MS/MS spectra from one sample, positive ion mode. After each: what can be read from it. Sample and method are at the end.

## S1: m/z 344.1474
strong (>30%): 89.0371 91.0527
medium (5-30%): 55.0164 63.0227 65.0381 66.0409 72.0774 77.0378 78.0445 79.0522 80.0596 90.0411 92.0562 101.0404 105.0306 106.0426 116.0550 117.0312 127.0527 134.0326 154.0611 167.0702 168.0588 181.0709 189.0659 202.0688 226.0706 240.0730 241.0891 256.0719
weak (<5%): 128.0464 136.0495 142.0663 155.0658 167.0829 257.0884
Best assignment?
Composition C19H22NO5+; not identified further. Class: Cinnamic acids and derivatives. RT = 91 s.
Peaks: 226.0706: C10H12NO5+; 202.0688: C8H12NO5+; 167.0702: C9H11O3+; 142.0663: C10H8N+; 127.0527: C10H7+; 91.0527: C7H7+; 89.0371: C7H5+; 77.0378: C6H5+; 65.0381: C5H5+; 63.0227: C5H3+; 55.0164: C3H3O+

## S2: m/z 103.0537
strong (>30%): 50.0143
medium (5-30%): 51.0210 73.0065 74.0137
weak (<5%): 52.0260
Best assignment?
Tentative composition C8H7+. RT = 82 s

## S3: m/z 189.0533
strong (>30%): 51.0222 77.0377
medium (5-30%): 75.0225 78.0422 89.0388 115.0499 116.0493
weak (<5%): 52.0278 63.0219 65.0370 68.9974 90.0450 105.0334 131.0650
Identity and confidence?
Tentative composition C11H9O3+. RT = 93 s.
Peaks: 105.0334: C7H5O+ (C4H4O2 lost); 89.0388: C7H5+; 77.0377: C6H5+; 68.9974: C3HO2+; 65.0370: C5H5+; 51.0222: C4H3+

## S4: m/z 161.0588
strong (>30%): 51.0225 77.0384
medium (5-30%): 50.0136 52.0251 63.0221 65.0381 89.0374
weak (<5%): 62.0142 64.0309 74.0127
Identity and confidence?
Composition C10H9O2+; not identified further. RT = 93 s.
Peaks: 89.0374: C7H5+ (C3H4O2 lost); 77.0384: C6H5+ (C4H4O2 lost); 65.0381: C5H5+ (C5H4O2 lost); 63.0221: C5H3+ (C5H6O2 lost); 51.0225: C4H3+

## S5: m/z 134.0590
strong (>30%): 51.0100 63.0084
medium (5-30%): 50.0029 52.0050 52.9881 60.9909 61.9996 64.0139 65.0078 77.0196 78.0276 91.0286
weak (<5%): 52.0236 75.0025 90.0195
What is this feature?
Composition C8H8NO+; not identified further. RT = 90 s.
Structure candidates, most likely first: Acetaminophen, CC(=O)Nc1ccc(O)cc1 as [M+H-H2O]+ (0.20); 2-Methylbenzoxazole, Cc1nc2ccccc2o1 as [M+H]+ (0.04); something else (0.76)
Peaks: 50.0029: C3N+ (C5H8O lost)

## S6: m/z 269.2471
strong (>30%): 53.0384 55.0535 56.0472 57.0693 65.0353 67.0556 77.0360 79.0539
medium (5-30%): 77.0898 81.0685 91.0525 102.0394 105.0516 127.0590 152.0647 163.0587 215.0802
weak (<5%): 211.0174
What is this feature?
Composition C17H33O2+; not identified further. RT = 143 s.
Peaks: 91.0525: C7H7+; 81.0685: C6H9+; 79.0539: C6H7+; 67.0556: C5H7+; 57.0693: C4H9+; 55.0535: C4H7+; 53.0384: C4H5+

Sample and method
Organism or sample type: Antarctic bacteria
Instrument: Agilent QTOF
Study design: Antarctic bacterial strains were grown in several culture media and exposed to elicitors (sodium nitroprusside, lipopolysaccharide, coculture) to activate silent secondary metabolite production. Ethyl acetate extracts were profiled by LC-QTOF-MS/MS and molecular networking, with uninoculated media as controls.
Treatment: lipopolysaccharide (LPS)
Medium: YES
Study: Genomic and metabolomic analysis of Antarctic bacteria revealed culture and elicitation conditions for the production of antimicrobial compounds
Keywords: Metabolome, Antarctic, Bacteria
